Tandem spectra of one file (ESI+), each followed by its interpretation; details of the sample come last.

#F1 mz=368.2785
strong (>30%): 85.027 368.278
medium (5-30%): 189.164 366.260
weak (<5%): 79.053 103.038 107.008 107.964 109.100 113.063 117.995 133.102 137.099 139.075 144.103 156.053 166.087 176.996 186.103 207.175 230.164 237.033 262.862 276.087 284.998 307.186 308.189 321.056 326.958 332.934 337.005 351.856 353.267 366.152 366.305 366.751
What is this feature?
Ion formula C21H38NO4+; adduct and structure open. Retention time: 432 s.
Fragment ions: 368.278 = C21H38NO4+ (precursor); 189.164 = C14H21+; 139.075 = C8H11O2+; 109.100 = C8H13+; 103.038 = C4H7O3+; 85.027 = C4H5O2+

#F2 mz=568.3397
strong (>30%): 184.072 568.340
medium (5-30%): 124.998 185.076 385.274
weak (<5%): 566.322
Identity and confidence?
Ion formula C30H51NO7P+; adduct and structure open. Retention time: 487 s.
Fragment ions: 568.340 = C30H51NO7P+ (precursor); 184.072 = C5H15NO4P+; 124.998 = C2H6O4P+

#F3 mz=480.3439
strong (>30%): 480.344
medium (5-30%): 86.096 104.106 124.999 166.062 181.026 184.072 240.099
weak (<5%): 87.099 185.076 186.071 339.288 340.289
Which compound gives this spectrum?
C24H51NO6P+; most likely C24H50NO6P as [M+H]+. No structure assigned. Retention time: 520 s.
Fragment ions: 480.344 = C24H51NO6P+ (precursor); 339.288 = C21H39O3+; 240.099 = C8H19NO5P+; 184.072 = C5H15NO4P+; 181.026 = C5H10O5P+; 166.062 = C5H13NO3P+; 124.999 = C2H6O4P+; 104.106 = C5H14NO+; 86.096 = C5H12N+

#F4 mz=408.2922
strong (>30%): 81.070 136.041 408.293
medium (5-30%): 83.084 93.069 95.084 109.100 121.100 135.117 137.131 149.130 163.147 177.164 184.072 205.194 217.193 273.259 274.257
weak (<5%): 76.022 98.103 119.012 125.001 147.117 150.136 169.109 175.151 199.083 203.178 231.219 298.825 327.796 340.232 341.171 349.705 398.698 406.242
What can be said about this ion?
C24H42NO2S+; most likely C24H41NO2S as [M+H]+. No structure assigned. Class: Prenol lipids. Retention time: 537 s.
Candidates for C24H41NO2S [M+H]+, with the chance of each: COC(=O)C(N)CSCC=C(C)CCC=C(C)CCC=C(C)CCC=C(C)C 0.33; COC(=O)C(CS)NCC=C(C)CCC=C(C)CCC=C(C)CCC=C(C)C 0.05; COC(=O)C(N)CSC(C=C(C)CCC=C(C)C)CC=C(C)CCC=C(C)C 0.03; other 0.59
Fragment ions: 408.293 = C24H42NO2S+ (precursor); 273.259 = C17H37S+; 217.193 = C16H25+; 205.194 = C15H25+; 177.164 = C13H21+; 163.147 = C12H19+; 147.117 = C11H15+; 137.131 = C10H17+; 136.041 = C4H10NO2S+; 135.117 = C10H15+; 121.100 = C9H13+; 109.100 = C8H13+; 95.084 = C7H11+; 93.069 = C7H9+; 83.084 = C6H11+; 81.070 = C6H9+; 76.022 = C2H6NS+

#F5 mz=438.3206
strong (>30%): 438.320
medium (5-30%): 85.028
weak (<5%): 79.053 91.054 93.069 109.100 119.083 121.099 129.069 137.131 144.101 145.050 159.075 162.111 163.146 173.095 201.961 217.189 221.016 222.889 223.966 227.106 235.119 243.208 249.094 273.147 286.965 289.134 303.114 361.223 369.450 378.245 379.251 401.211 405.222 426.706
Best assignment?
[M+H]+ of CAR 18:3;O, C25H43NO5 (rule-based lipid annotation). Retention time: 448 s.
Fragment ions: 438.320 = C25H44NO5+ (precursor); 235.119 = C13H17NO3+•; 227.106 = C15H15O2+; 173.095 = C12H13O+; 162.111 = C7H16NO3+; 144.101 = C7H14NO2+; 137.131 = C10H17+; 129.069 = C10H9+; 109.100 = C8H13+; 93.069 = C7H9+; 91.054 = C7H7+; 85.028 = C4H5O2+

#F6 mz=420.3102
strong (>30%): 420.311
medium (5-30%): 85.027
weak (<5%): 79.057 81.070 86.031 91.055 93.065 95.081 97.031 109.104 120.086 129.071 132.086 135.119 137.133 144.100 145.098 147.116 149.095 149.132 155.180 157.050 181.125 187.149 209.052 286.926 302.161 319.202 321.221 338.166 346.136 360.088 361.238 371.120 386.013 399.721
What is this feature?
[M+H]+ of CAR 18:4, C25H41NO4 (rule-based lipid annotation). Double-bond position and branching are not determined. Retention time: 465 s.
Fragment ions: 420.311 = C25H42NO4+ (precursor); 321.221 = C23H29O+; 149.132 = C11H17+; 149.095 = C10H13O+; 147.116 = C11H15+; 144.100 = C7H14NO2+; 137.133 = C10H17+; 91.055 = C7H7+; 81.070 = C6H9+

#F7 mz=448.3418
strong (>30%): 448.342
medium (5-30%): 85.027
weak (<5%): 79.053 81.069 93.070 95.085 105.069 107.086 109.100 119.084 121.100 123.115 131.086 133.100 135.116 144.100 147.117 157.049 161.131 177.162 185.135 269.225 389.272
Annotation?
C27H45NO4, [M+H]+: CAR 20:4 or an isomer (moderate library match). Double-bond position and branching are not determined. Retention time: 508 s.
Fragment ions: 448.342 = C27H46NO4+ (precursor); 269.225 = C20H29+; 161.131 = C12H17+; 157.049 = C7H9O4+; 147.117 = C11H15+; 144.100 = C7H14NO2+; 135.116 = C10H15+; 133.100 = C10H13+; 121.100 = C9H13+; 119.084 = C9H11+; 109.100 = C8H13+; 107.086 = C8H11+; 105.069 = C8H9+; 95.085 = C7H11+; 93.070 = C7H9+; 85.027 = C4H5O2+; 81.069 = C6H9+; 79.053 = C6H7+

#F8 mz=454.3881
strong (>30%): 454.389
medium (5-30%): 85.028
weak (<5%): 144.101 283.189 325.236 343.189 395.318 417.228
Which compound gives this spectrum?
Lipid CAR 20:1 (C27H51NO4, [M+H]+), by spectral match. Retention time: 583 s.
Fragment ions: 454.389 = C27H52NO4+ (precursor); 325.236 = C19H33O4+; 283.189 = C16H27O4+; 144.101 = C7H14NO2+; 85.028 = C4H5O2+

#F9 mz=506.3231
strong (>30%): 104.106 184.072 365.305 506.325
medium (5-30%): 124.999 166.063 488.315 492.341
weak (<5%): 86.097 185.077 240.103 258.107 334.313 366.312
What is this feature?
Ion formula C25H49NO7P+; adduct and structure open. Retention time: 530 s.
Fragment ions: 506.325 = C25H49NO7P+ (precursor); 365.305 = C23H41O3+; 184.072 = C5H15NO4P+; 166.063 = C5H13NO3P+; 124.999 = C2H6O4P+; 104.106 = C5H14NO+; 86.097 = C5H12N+

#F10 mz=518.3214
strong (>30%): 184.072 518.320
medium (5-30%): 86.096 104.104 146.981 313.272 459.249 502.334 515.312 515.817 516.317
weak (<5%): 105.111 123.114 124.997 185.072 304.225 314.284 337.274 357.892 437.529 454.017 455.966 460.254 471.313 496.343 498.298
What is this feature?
Ion formula C24H50NNaO7P+; adduct and structure open. Retention time: 499 s.
Fragment ions: 518.320 = C24H50NNaO7P+ (precursor); 459.249 = C21H41NaO7P+; 337.274 = C21H37O3+; 314.284 = C22H36N+; 313.272 = C19H37O3+; 146.981 = C2H5NaO4P+; 86.096 = C5H12N+

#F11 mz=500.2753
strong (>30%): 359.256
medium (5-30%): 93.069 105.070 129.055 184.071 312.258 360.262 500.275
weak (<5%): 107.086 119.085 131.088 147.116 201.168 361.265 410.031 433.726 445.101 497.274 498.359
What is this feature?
Ion formula C25H43NO7P+; adduct and structure open. Class: Glycerophospholipids. Retention time: 462 s.
Fragment ions: 500.275 = C25H43NO7P+ (precursor); 359.256 = C23H35O3+; 119.085 = C9H11+; 105.070 = C8H9+; 93.069 = C7H9+

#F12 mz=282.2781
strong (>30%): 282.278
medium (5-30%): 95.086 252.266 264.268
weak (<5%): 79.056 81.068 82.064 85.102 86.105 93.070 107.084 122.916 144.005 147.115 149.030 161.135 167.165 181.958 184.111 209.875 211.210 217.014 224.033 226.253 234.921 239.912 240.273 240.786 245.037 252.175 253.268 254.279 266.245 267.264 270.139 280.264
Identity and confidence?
Ion formula C18H36NO+; adduct and structure open. Retention time: 473 s.
Fragment ions: 282.278 = C18H36NO+ (precursor); 266.245 = C17H32NO+; 264.268 = C18H34N+; 252.266 = C17H34N+; 226.253 = C15H32N+; 95.086 = C7H11+; 93.070 = C7H9+; 82.064 = C5H8N+

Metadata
Organism or sample type: Mus musculus
Instrument: maXis
Data set: CalTech murine model autism study
